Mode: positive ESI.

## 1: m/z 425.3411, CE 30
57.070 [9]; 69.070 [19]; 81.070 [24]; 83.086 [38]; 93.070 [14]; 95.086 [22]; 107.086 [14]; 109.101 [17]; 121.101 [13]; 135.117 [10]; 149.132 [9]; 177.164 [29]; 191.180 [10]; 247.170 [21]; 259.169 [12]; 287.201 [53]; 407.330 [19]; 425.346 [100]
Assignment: Not annotated. Eluted at 310 s.

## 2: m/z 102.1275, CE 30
41.039 [3] "C3H5+ (loss of C3H11N)"; 42.034 [4]; 43.054 [6] "C3H7+ (loss of C3H9N)"; 56.050 [2]; 58.065 [1] "C3H8N+ (loss of C3H8)"; 59.049 [1]; 60.044 [20]; 60.081 [28] "C3H10N+ (loss of C3H6)"; 74.060 [1]; 84.081 [2]; 102.128 [100] "C6H16N+ (precursor)"
Assignment: Composition C6H16N+; not identified further. Class: Organonitrogen compounds. Eluted at 310 s.

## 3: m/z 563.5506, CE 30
69.070 [9] "C5H9+"; 81.070 [7] "C6H9+"; 83.086 [11] "C6H11+"; 95.086 [8] "C7H11+"; 97.101 [11] "C7H13+"; 100.076 [5] "C5H10NO+"; 109.101 [5] "C8H13+"; 111.117 [6] "C8H15+"; 114.091 [6] "C6H12NO+"; 121.101 [4] "C9H13+"; 135.117 [9] "C10H15+"; 149.132 [6] "C11H17+"; 163.148 [4] "C12H19+"; 247.242 [16] "C18H31+"; 265.253 [18] "C18H33O+"; 282.279 [100] "C18H36NO+"; 283.284 [7]; 309.279 [36] "C20H37O2+"
Assignment: Composition C36H71N2O2+; not identified further. Class: Fatty Acyls. Eluted at 310 s.

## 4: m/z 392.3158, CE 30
81.070 [4] "C6H9+"; 86.096 [92] "C5H12N+"; 95.086 [3] "C7H11+"; 121.101 [4] "C9H13+"; 132.102 [100] "C6H14NO2+"; 133.105 [3]; 135.117 [3] "C10H15+"; 149.133 [3] "C11H17+"; 243.211 [5] "C18H27+"; 261.222 [9] "C18H29O+"; 346.311 [10] "C23H40NO+ (loss of CH2O2)"; 392.317 [13] "C24H42NO3+ (precursor)"
Assignment: [M+H]+ of FA 18:3 amide of leucine, C24H41NO3; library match, given at the level the spectrum supports. Class: N-acyl amide. Eluted at 312 s.

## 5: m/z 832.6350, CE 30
87.044 [13] "C4H7O2+"; 89.060 [100] "C4H9O2+"; 97.101 [8] "C7H13+"; 111.117 [4]; 117.091 [13] "C6H13O2+"; 131.070 [5] "C6H11O3+"; 133.086 [71] "C6H13O3+"; 177.112 [24] "C8H17O4+"; 221.139 [5] "C10H21O5+"; 265.165 [4]; 313.310 [7] "C20H41O2+"; 357.338 [5] "C22H45O3+"; 815.610 [14] "C42H87O14+ (loss of NH3)"; 816.613 [4]; 832.641 [32] "C42H90NO14+ (precursor)"
Assignment: Ion C42H90NO14+, likely [M+NH4]+ of C42H86O14; structure open. Class: Organooxygen compounds. Eluted at 312 s.
Structure candidates for C42H86O14 [M+NH4]+, most likely first: 30% CCCCCCCCCCCCCCCCOCCOCCOCCOCCOCCOCCOCCOCCOCCOCCOCCOCCOCCO; 70% other

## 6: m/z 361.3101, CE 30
55.054 [21] "C4H7+"; 67.054 [10] "C5H7+"; 79.054 [8] "C6H7+"; 81.070 [21] "C6H9+"; 83.086 [25] "C6H11+"; 93.070 [22] "C7H9+"; 95.086 [20] "C7H11+"; 105.037 [16]; 107.086 [19] "C8H11+"; 109.101 [14] "C8H13+"; 121.101 [26] "C9H13+"; 123.047 [20]; 135.117 [35] "C10H15+"; 149.133 [29] "C11H17+"; 163.148 [13] "C12H19+"; 259.205 [11] "C18H27O+"; 277.216 [23] "C18H29O2+ (loss of C6H12)"; 361.311 [100] "C24H41O2+ (precursor)"
Assignment: Composition C24H41O2+; not identified further. Eluted at 312 s.

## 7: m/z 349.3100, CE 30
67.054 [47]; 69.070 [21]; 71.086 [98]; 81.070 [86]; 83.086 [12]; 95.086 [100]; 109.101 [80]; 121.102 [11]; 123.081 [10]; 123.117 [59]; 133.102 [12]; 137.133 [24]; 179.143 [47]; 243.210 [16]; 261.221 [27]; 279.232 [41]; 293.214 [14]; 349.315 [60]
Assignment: Unassigned. Eluted at 312 s.

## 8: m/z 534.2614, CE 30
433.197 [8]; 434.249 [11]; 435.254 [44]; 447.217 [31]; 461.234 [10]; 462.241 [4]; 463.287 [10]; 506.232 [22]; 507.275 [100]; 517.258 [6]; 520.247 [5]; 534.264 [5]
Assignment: Unassigned. Eluted at 313 s.

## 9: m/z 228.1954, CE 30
55.054 [17] "C4H7+"; 67.054 [31] "C5H7+"; 69.070 [26] "C5H9+"; 81.070 [41] "C6H9+"; 83.086 [51] "C6H11+"; 93.070 [12] "C7H9+"; 95.086 [100] "C7H11+"; 97.101 [32] "C7H13+"; 109.101 [66] "C8H13+"; 111.081 [12] "C7H11O+"; 119.086 [12] "C9H11+"; 133.101 [16] "C10H13+ (loss of C3H13NO2)"; 147.116 [14] "C11H15+ (loss of C2H11NO2)"; 151.148 [15] "C11H19+ (loss of C2H7NO2)"; 175.148 [68] "C13H19+ (loss of 2 H2O + NH3)"; 193.159 [37] "C13H21O+ (loss of H2O + NH3)"; 211.170 [17] "C13H23O2+ (loss of NH3)"; 228.198 [23] "C13H26NO2+ (precursor)"
Assignment: Composition C13H26NO2+; not identified further. Class: Fatty Acyls. Eluted at 314 s.

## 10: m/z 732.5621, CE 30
81.070 [7] "C6H9+"; 83.086 [4] "C6H11+"; 95.085 [8] "C7H11+"; 109.101 [5] "C8H13+"; 262.253 [29] "C18H32N+"; 263.233 [6]; 272.259 [7] "C16H34NO2+"; 280.264 [33] "C18H34NO+"; 298.274 [15] "C18H36NO2+"; 534.487 [21] "C34H64NO3+"; 535.493 [5]; 552.499 [100] "C34H66NO4+"; 553.502 [24]; 570.510 [56] "C34H68NO5+"; 571.513 [13]; 575.504 [19] "C37H67O4+"; 576.505 [6]; 593.273 [5]
Assignment: Ion C40H78NO10+, likely [M+H]+ of C40H77NO10; structure open. Class: Sphingolipids. Eluted at 314 s.

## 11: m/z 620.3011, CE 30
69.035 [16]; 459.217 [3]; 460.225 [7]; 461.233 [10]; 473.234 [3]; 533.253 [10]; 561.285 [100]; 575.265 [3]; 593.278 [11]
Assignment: No confident match or formula. Eluted at 315 s.

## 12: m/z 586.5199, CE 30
62.060 [13] "C2H8NO+"; 81.070 [5] "C6H9+"; 95.086 [5] "C7H11+"; 109.101 [4] "C8H13+"; 121.101 [3]; 306.279 [100] "C20H36NO+"; 307.284 [10]; 324.290 [28] "C20H38NO2+"
Assignment: Ion C38H68NO3+, likely [M+H]+ of C38H67NO3; structure open. Class: Fatty Acyls. Eluted at 315 s.
Structure candidates for C38H67NO3 [M+H]+, most likely first: 17% CCCCCC=CCC=CCCCCCCCC(=O)NCCOC(=O)CCCCCCCC=CCC=CCCCCC (in silico); 14% CCCCCC=CCC=CCCCCCCCC(=O)N(CCO)C(=O)CCCCCCCC=CCC=CCCCCC; 69% other

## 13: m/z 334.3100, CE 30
67.054 [38] "C5H7+"; 69.070 [17] "C5H9+"; 72.081 [15] "C4H10N+"; 81.070 [66] "C6H9+"; 83.086 [17] "C6H11+"; 95.086 [73] "C7H11+"; 97.101 [12] "C7H13+"; 107.085 [13] "C8H11+"; 109.101 [54] "C8H13+"; 121.101 [22] "C9H13+"; 123.117 [39] "C9H15+"; 135.117 [24] "C10H15+"; 137.132 [19] "C10H17+"; 149.133 [15] "C11H17+"; 151.148 [11] "C11H19+"; 317.284 [100] "C22H37O+ (loss of NH3)"; 318.288 [12]; 334.311 [98] "C22H40NO+ (precursor)"
Assignment: Composition C22H40NO+; not identified further. Class: Fatty Acyls. Eluted at 317 s.

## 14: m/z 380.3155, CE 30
55.054 [4] "C4H7+"; 67.054 [5] "C5H7+"; 72.081 [100] "C4H10N+"; 81.070 [9] "C6H9+"; 95.086 [8] "C7H11+"; 109.101 [6] "C8H13+"; 118.086 [94] "C5H12NO2+"; 245.226 [5] "C18H29+"; 263.237 [4] "C18H31O+"; 334.311 [10] "C22H40NO+ (loss of CH2O2)"; 380.319 [11] "C23H42NO3+ (precursor)"
Assignment: Ion C23H42NO3+, likely [M+H]+ of C23H41NO3; structure open. Class: Carboxylic acids and derivatives. Eluted at 318 s.

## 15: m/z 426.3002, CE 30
74.024 [3]; 81.070 [4] "C6H9+"; 95.085 [4] "C7H11+"; 120.081 [73] "C8H10N+"; 121.084 [3]; 121.101 [3] "C9H13+"; 166.056 [12]; 166.086 [100] "C9H12NO2+"; 167.090 [5]; 261.222 [7] "C18H29O+"; 362.269 [11]; 380.295 [3] "C26H38NO+ (loss of CH2O2)"; 426.299 [6] "C27H40NO3+ (precursor)"
Assignment: C27H39NO3, seen as [M+H]+: FA 18:3 amide of phenylalanine. Class: N-acyl amide. Eluted at 319 s.

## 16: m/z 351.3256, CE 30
57.070 [20] "C4H9+"; 67.054 [18] "C5H7+"; 69.070 [61] "C5H9+"; 71.086 [100] "C5H11+"; 81.070 [34] "C6H9+"; 83.086 [60] "C6H11+"; 95.086 [40] "C7H11+"; 97.101 [65] "C7H13+"; 109.101 [29] "C8H13+"; 111.117 [35] "C8H15+"; 121.101 [20] "C9H13+"; 133.101 [19] "C10H13+"; 135.117 [18] "C10H15+"; 147.117 [18] "C11H15+"; 179.143 [31] "C12H19O+"; 180.146 [24]; 245.227 [72]; 263.237 [81] "C18H31O+ (loss of C5H12O)"
Assignment: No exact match. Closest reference: FA 18:1;O methyl ester ([M+H-H2O]+ 295.2632), shifted by +56.0626 (+C4H8). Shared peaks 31, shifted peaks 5. Ion formula C23H43O2+. Probably C4H8 more (longer chain); the site is not known. The link is tentative. Eluted at 319 s.

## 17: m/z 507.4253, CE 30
57.070 [25] "C4H9+"; 69.070 [4]; 71.086 [29] "C5H11+"; 73.065 [5] "C4H9O+"; 83.086 [4] "C6H11+"; 85.101 [18] "C6H13+"; 89.060 [100]; 97.101 [6] "C7H13+"; 133.086 [44]; 177.112 [12]; 283.175 [7] "C12H27O7+"; 463.401 [3]; 507.424 [7] "C28H59O7+ (precursor)"
Assignment: Ion C28H59O7+, likely [M+H]+ of C28H58O7; structure open. Class: Organooxygen compounds. Eluted at 319 s.
Structure candidates for C28H58O7 [M+H]+, most likely first: 27% CCCCCCCCCCCCCCCCOCCOCCOCCOCCOCCOCCO; 73% other

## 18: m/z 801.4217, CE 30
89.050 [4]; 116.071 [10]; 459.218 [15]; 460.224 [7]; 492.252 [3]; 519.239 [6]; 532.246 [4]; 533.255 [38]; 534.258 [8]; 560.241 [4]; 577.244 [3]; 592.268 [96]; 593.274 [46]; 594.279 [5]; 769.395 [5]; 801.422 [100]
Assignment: No annotation. Eluted at 320 s.

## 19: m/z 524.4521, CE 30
57.070 [20] "C4H9+"; 60.044 [5]; 69.070 [6] "C5H9+"; 71.086 [25] "C5H11+"; 73.065 [5] "C4H9O+"; 81.070 [5] "C6H9+"; 83.086 [7] "C6H11+"; 85.101 [19] "C6H13+"; 89.060 [100]; 95.085 [5] "C7H11+"; 97.101 [7] "C7H13+"; 133.086 [53]; 177.112 [15]; 195.122 [3]; 283.176 [14] "C12H27O7+"; 313.311 [6]; 507.425 [33] "C28H59O7+ (loss of NH3)"; 508.429 [6]
Assignment: Ion C28H62NO7+, likely [M+NH4]+ of C28H58O7; structure open. Class: Organooxygen compounds. Eluted at 321 s.
Structure candidates for C28H58O7 [M+NH4]+, most likely first: 49% CCCCCCCCCCCCCCCCOCCOCCOCCOCCOCCOCCO; 51% other

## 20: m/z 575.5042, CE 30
63.946 [4]; 67.054 [18] "C5H7+"; 69.070 [11] "C5H9+"; 71.086 [12] "C5H11+"; 79.054 [4] "C6H7+"; 81.070 [25] "C6H9+"; 83.086 [12] "C6H11+"; 85.101 [7] "C6H13+"; 93.070 [6] "C7H9+"; 95.085 [25] "C7H11+"; 97.101 [8] "C7H13+"; 107.086 [5] "C8H11+"; 109.101 [13] "C8H13+"; 121.101 [6] "C9H13+"; 123.117 [7] "C9H15+"; 135.117 [4] "C10H15+"; 263.237 [4] "C18H31O+"; 575.503 [100] "C37H67O4+ (precursor)"
Assignment: Composition C37H67O4+; not identified further. Class: Glycerolipids. Eluted at 321 s.

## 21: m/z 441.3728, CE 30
81.070 [1] "C6H9+"; 95.085 [3] "C7H11+"; 107.085 [1] "C8H11+"; 109.101 [2] "C8H13+"; 121.101 [1] "C9H13+"; 123.117 [1] "C9H15+"; 133.101 [1] "C10H13+"; 135.117 [2] "C10H15+"; 149.096 [1] "C10H13O+"; 175.148 [1] "C13H19+"; 177.164 [1] "C13H21+"; 189.164 [1] "C14H21+"; 191.180 [2] "C14H23+"; 233.190 [3] "C16H25O+"; 235.169 [3] "C15H23O2+"; 287.237 [4] "C20H31O+"; 423.365 [3]; 441.370 [100] "C30H49O2+ (precursor)"
Assignment: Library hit: 11-oxo-alpha-amyrin; C30H48O2; [M+H]+; CC1CCC2(C)CCC3(C)C(=CC(=O)C4C5(C)CCC(O)C(C)(C)C5CCC43C)C2C1C. (Lipids and lipid-like molecules > Prenol lipids). Eluted at 321 s.

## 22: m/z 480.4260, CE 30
57.070 [27] "C4H9+"; 69.070 [8] "C5H9+"; 71.086 [27] "C5H11+"; 81.070 [9] "C6H9+"; 83.086 [8] "C6H11+"; 85.101 [19] "C6H13+"; 89.060 [100]; 95.086 [9] "C7H11+"; 97.101 [6] "C7H13+"; 109.101 [5] "C8H13+"; 111.117 [5] "C8H15+"; 133.086 [55]; 151.097 [5] "C6H15O4+"; 177.112 [13]; 239.149 [28] "C10H23O6+"; 313.311 [5]; 463.400 [53] "C26H55O6+ (loss of NH3)"; 464.403 [9]
Assignment: Ion C26H58NO6+, likely [M+NH4]+ of C26H54O6; structure open. Class: Organooxygen compounds. Eluted at 322 s.
Structure candidates for C26H54O6 [M+NH4]+, most likely first: 48% 2-[2-[2-[2-(2-hexadecoxyethoxy)ethoxy]ethoxy]ethoxy]ethanol, CCCCCCCCCCCCCCCCOCCOCCOCCOCCOCCO; 52% other

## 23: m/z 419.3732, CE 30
57.070 [31] "C4H9+"; 69.070 [4] "C5H9+"; 71.086 [30] "C5H11+"; 73.065 [3]; 83.086 [4]; 85.101 [19] "C6H13+"; 89.060 [100]; 97.101 [4] "C7H13+"; 107.070 [5] "C4H11O3+"; 133.086 [37]; 151.096 [5] "C6H15O4+"; 177.112 [7]; 195.123 [25] "C8H19O5+"; 419.371 [13] "C24H51O5+ (precursor)"
Assignment: Ion C24H51O5+, likely [M+H]+ of C24H50O5; structure open. Class: Organooxygen compounds. Eluted at 322 s.
Structure candidates for C24H50O5 [M+H]+, most likely first: 49% 2-[2-[2-(2-hexadecoxyethoxy)ethoxy]ethoxy]ethanol, CCCCCCCCCCCCCCCCOCCOCCOCCOCCO; 51% other

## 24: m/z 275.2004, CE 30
67.054 [5] "C5H7+"; 69.070 [6] "C5H9+"; 81.070 [9] "C6H9+"; 83.086 [5] "C6H11+"; 91.054 [9] "C7H7+"; 93.070 [7] "C7H9+"; 95.086 [8] "C7H11+"; 105.070 [15] "C8H9+"; 107.086 [7] "C8H11+"; 119.086 [17] "C9H11+"; 121.101 [6] "C9H13+"; 133.101 [22] "C10H13+"; 145.101 [7] "C11H13+"; 147.117 [19] "C11H15+"; 159.117 [7] "C12H15+"; 161.133 [5] "C12H17+"; 257.190 [8] "C18H25O+ (loss of H2O)"; 275.201 [100] "C18H27O2+ (precursor)"
Assignment: Composition C18H27O2+; not identified further. Class: Fatty Acyls. Eluted at 323 s.

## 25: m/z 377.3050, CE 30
57.070 [2] "C4H9+"; 69.070 [5] "C5H9+"; 71.086 [3] "C5H11+"; 81.070 [4] "C6H9+"; 95.086 [4] "C7H11+"; 107.086 [2] "C8H11+"; 109.101 [3] "C8H13+"; 120.081 [3]; 121.101 [2] "C9H13+"; 123.081 [8] "C8H11O+"; 147.117 [2] "C11H15+"; 166.086 [3]; 179.143 [34] "C12H19O+"; 180.147 [2]; 193.159 [2] "C13H21O+"; 321.242 [5] "C20H33O3+ (loss of C4H8)"; 331.264 [8] "C22H35O2+ (loss of C2H6O)"; 377.305 [100] "C24H41O3+ (precursor)"
Assignment: Composition C24H41O3+; not identified further. Class: Fatty Acyls. Eluted at 323 s.

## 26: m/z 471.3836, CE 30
69.070 [9] "C5H9+"; 81.070 [13] "C6H9+"; 83.049 [10] "C5H7O+"; 95.086 [16] "C7H11+"; 109.101 [61] "C8H13+"; 119.086 [21] "C9H11+"; 121.101 [9] "C9H13+"; 123.081 [10] "C8H11O+"; 123.117 [8] "C9H15+"; 133.101 [14] "C10H13+"; 135.117 [62] "C10H15+"; 137.096 [20] "C9H13O+"; 151.112 [10] "C10H15O+"; 151.148 [9] "C11H19+"; 175.148 [24] "C13H19+"; 193.159 [100] "C13H21O+"; 279.233 [10] "C18H31O2+"; 471.388 [10] "C31H51O3+ (precursor)"
Assignment: Best ion formula, uncertain: C31H51O3+. Eluted at 323 s.

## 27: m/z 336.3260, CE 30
55.054 [15] "C4H7+"; 57.070 [17] "C4H9+"; 67.054 [21] "C5H7+"; 69.070 [41] "C5H9+"; 81.070 [43] "C6H9+"; 83.085 [44] "C6H11+"; 95.085 [51] "C7H11+"; 97.101 [34] "C7H13+"; 109.101 [38] "C8H13+"; 111.117 [14] "C8H15+"; 114.091 [14] "C6H12NO+"; 121.101 [19] "C9H13+"; 123.117 [24] "C9H15+"; 135.117 [18] "C10H15+"; 301.289 [35] "C22H37+ (loss of H2O + NH3)"; 319.300 [100] "C22H39O+ (loss of NH3)"; 320.304 [13]; 336.326 [85] "C22H42NO+ (precursor)"
Assignment: Ion C22H42NO+, likely [M+H]+ of C22H41NO; structure open. Eluted at 324 s.

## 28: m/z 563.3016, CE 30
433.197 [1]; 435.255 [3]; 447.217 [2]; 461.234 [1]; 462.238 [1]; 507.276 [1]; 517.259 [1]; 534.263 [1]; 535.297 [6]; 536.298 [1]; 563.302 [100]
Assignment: No confident match or formula. Eluted at 324 s.

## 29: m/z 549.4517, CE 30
67.054 [37] "C5H7+"; 69.070 [68] "C5H9+"; 71.086 [52] "C5H11+"; 81.070 [75] "C6H9+"; 83.086 [77] "C6H11+"; 85.101 [37] "C6H13+"; 95.086 [86] "C7H11+"; 97.101 [65] "C7H13+"; 107.086 [47] "C8H11+"; 109.101 [64] "C8H13+"; 119.086 [55] "C9H11+"; 121.101 [58] "C9H13+"; 133.101 [51] "C10H13+"; 135.117 [45] "C10H15+"; 145.101 [53] "C11H13+"; 173.132 [44] "C13H17+"; 311.295 [100] "C20H39O2+"; 521.286 [65]
Assignment: Level 4: C34H60O5 | [M+H]+. Eluted at 324 s.

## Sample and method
Organism or sample type: Medicago sativa (alfalfa silage)
Acquired on: Thermo Orbitrap Exploris 120
Sample: treatment: Lactiplantibacillus plantarum BX62 inoculation; method: positive mode; material: alfalfa silage; chromatography: Reversed phase; Phenomenex Kinetex HILIC (50 x 2.1 mm, 2.6 μm); sample source: BX62 Silage; factor: BX62 inoculation
Dataset: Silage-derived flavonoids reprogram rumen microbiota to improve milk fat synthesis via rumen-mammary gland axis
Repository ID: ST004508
